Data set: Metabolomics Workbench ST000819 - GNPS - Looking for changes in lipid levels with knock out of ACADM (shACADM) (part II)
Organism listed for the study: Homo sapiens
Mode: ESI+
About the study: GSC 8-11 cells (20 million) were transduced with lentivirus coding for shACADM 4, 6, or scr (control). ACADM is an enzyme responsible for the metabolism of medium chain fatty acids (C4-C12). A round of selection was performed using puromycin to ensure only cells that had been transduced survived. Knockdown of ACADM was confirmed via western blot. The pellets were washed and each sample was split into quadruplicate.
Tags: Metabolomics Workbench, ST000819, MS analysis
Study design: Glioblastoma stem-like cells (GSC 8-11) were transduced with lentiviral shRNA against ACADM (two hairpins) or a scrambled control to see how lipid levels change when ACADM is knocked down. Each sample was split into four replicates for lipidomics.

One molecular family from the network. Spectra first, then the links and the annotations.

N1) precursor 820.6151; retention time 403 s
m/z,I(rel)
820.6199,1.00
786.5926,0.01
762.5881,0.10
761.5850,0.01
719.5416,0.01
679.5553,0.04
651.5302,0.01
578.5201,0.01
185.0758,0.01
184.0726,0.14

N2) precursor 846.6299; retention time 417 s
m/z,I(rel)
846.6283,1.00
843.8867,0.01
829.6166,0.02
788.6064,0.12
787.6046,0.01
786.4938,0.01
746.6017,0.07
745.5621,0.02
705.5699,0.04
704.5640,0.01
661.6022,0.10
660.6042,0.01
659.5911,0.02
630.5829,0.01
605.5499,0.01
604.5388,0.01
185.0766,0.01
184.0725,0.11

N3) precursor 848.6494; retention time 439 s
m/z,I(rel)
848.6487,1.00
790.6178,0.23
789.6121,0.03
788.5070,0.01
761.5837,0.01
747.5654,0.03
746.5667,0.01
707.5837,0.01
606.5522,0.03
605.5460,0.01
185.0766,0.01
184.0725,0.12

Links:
N3 vs N1: delta m/z 28.0342, +C2H4
N2 vs N1: delta m/z 26.0148, +C2H2

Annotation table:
N1: Lipid: PC O-40:6 (C48H86NO7P, [M+H]+).
N3: Fragment formulas: 747.5654 C45H80O6P+, 184.0725 C5H15NO4P+. [M+H]+ of PC O-42:6, C50H90NO7P (rule-based lipid annotation).
N2: [M+H]+ of PC O-42:7, C50H88NO7P (rule-based lipid annotation). Sum composition; the individual chains are not resolved.
